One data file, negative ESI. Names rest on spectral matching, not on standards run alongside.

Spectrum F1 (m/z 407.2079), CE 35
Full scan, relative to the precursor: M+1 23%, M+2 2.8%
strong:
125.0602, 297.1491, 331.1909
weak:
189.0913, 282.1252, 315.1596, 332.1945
C21H30O5, seen as [M+HCOO]-. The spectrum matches Hydrocortisone, CC12CCC(=O)C=C1CCC1C2C(O)CC2(C)C1CCC2(O)C(=O)CO (MSI level 2). It comes off at 467 s.
Annotated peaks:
- 125.0602: C7H9O2-
- 189.0913: C12H13O2-

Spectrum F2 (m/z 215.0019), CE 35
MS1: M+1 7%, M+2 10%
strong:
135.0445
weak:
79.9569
C8H7O5S-; most likely C8H8O5S as [M-H]-. No structure assigned. Likely class: Organic sulfuric acids and derivatives. It comes off at 467 s.
Structure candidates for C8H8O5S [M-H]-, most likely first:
- (5-ethenyl-2-hydroxyphenyl)oxidanesulfonic acid, C=Cc1ccc(O)c(OS(=O)(=O)O)c1, p=0.13
- (4-ethenyl-2-hydroxyphenyl) hydrogen sulfate, C=Cc1ccc(OS(=O)(=O)O)c(O)c1 (in silico), p=0.04
- other, p=0.83
Annotated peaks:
- 135.0445: C8H7O2- loss of SO3

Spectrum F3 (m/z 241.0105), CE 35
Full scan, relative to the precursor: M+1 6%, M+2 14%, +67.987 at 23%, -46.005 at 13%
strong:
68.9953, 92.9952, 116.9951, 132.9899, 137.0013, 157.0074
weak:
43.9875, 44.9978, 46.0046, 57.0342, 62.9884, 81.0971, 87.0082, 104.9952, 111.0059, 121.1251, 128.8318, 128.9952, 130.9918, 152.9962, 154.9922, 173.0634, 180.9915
The ion is C6H4F7O2-. It comes off at 467 s.
Annotated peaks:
- 44.9978: CHO2- loss of C5H3F7
- 62.9884: CFO2- loss of C5H4F6
- 68.9953: CF3- loss of C5H4F4O2
- 92.9952: C3F3- loss of C3H4F4O2
- 104.9952: C4F3- loss of C2H4F4O2
- 111.0059: C3H2F3O- loss of C3H2F4O
- 116.9951: C5F3- loss of CH4F4O2
- 137.0013: C5HF4- loss of CH3F3O2
- 152.9962: C5HF4O- loss of CH3F3O
- 157.0074: C5H2F5- loss of CH2F2O2

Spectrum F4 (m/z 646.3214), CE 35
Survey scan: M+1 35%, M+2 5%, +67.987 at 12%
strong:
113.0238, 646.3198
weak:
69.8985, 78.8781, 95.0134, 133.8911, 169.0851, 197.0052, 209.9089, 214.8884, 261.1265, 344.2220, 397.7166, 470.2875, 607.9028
C32H49NNaO11-; most likely C32H51NO11 as [M+Na-2H]-. No structure assigned. Likely class: Steroids and steroid derivatives. Another ion of the same compound would help confirm this. It comes off at 468 s.
Annotated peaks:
- 95.0134: C5H3O2-
- 113.0238: C5H5O3-
- 197.0052: C6H6NaO6-
- 261.1265: C19H17O-
- 344.2220: C21H30NO3-
- 470.2875: C26H41NNaO5- loss of C6H8O6
- 646.3198: C32H49NNaO11- precursor

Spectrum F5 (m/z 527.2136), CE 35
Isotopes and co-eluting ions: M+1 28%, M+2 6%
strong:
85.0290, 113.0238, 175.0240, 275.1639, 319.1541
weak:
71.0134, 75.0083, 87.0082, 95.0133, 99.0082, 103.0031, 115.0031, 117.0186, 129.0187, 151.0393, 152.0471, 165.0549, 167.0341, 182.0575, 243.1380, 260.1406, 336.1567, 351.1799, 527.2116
C25H35O12-; most likely C25H36O12 as [M-H]-. No structure assigned. It comes off at 470 s.
Annotated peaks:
- 71.0134: C3H3O2-
- 75.0083: C2H3O3-
- 85.0290: C4H5O2-
- 87.0082: C3H3O3-
- 95.0133: C5H3O2-
- 99.0082: C4H3O3-
- 103.0031: C3H3O4-
- 113.0238: C5H5O3-
- 115.0031: C4H3O4-
- 117.0186: C4H5O4-
- 129.0187: C5H5O4-
- 151.0393: C8H7O3-
- 165.0549: C9H9O3-
- 167.0341: C8H7O4-
- 175.0240: C6H7O6-
- 182.0575: C9H10O4-•
- 243.1380: C16H19O2-
- 260.1406: C16H20O3-•
- 275.1639: C17H23O3-
- 319.1541: C18H23O5-
- 351.1799: C19H27O6- loss of C6H8O6
- 527.2116: C25H35O12- precursor

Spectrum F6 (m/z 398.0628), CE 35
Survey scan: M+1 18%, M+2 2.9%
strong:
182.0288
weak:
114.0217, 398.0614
C16H14F2N3O5S-; most likely C16H15F2N3O5S as [M-H]-. No structure assigned. Likely class: Benzimidazoles. It comes off at 470 s.
Structure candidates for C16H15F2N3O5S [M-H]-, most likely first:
- COc1ccnc(CS(=O)(=O)c2nc3ccc(OC(F)F)cc3[nH]2)c1OC, p=0.53
- other, p=0.47
Annotated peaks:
- 182.0288: C5H9FNO3S-
- 398.0614: C16H14F2N3O5S- precursor

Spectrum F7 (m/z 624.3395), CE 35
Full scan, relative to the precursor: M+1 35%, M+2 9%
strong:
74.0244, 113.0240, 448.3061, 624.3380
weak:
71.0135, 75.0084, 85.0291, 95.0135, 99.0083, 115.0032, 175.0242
C32H50NO11-; most likely C32H51NO11 as [M-H]-. No structure assigned. Likely class: Steroids and steroid derivatives. It comes off at 472 s.
Structure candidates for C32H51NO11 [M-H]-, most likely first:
- Glycochenodeoxycholic acid 3-glucuronide, CC(CCC(=O)NCC(=O)O)C1CCC2C3C(O)CC4CC(OC5OC(C(=O)O)C(O)C(O)C5O)CCC4(C)C3CCC12C, p=0.18
- CC(CCC(=O)NCC(=O)O)C1CCC2C3CCC4CC(OC5OC(C(=O)O)C(O)C(O)C5O)CCC4(C)C3CC(O)C12C (in silico), p=0.04
- other, p=0.78
Annotated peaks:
- 71.0135: C3H3O2-
- 74.0244: C2H4NO2-
- 75.0084: C2H3O3-
- 85.0291: C4H5O2-
- 95.0135: C5H3O2-
- 99.0083: C4H3O3-
- 113.0240: C5H5O3-
- 115.0032: C4H3O4-
- 175.0242: C6H7O6-
- 624.3380: C32H50NO11- precursor

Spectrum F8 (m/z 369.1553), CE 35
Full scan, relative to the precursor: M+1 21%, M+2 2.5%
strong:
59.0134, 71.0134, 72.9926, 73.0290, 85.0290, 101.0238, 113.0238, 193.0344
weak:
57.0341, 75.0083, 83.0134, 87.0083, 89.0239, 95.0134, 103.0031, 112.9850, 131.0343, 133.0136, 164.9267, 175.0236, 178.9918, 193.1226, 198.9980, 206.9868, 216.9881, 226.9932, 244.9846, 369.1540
C18H25O8-; most likely C18H26O8 as [M-H]-. No structure assigned. Likely class: Organooxygen compounds. It comes off at 477 s.
Annotated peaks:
- 57.0341: C3H5O-
- 59.0134: C2H3O2-
- 71.0134: C3H3O2-
- 72.9926: C2HO3-
- 73.0290: C3H5O2-
- 75.0083: C2H3O3-
- 83.0134: C4H3O2-
- 85.0290: C4H5O2-
- 87.0083: C3H3O3-
- 89.0239: C3H5O3-
- 95.0134: C5H3O2-
- 101.0238: C4H5O3-
- 103.0031: C3H3O4-
- 113.0238: C5H5O3-
- 131.0343: C5H7O4-
- 133.0136: C4H5O5-
- 175.0236: C6H7O6- loss of C12H18O2
- 193.0344: C6H9O7- loss of C12H16O
- 193.1226: C12H17O2- loss of C6H8O6
- 369.1540: C18H25O8- precursor

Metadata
Sample origin: Homo sapiens
Acquired on: Thermo Orbitrap Fusion Lumos Tribrid
Sample metadata: method: reversed-phase negative; material: bone marrow serum; clinical group: leukemia, short-term responder to CD19 CAR T therapy; time: day 28 after CAR T infusion; treatment: CD19 CAR T cell therapy; outcome: Short term responders
Study: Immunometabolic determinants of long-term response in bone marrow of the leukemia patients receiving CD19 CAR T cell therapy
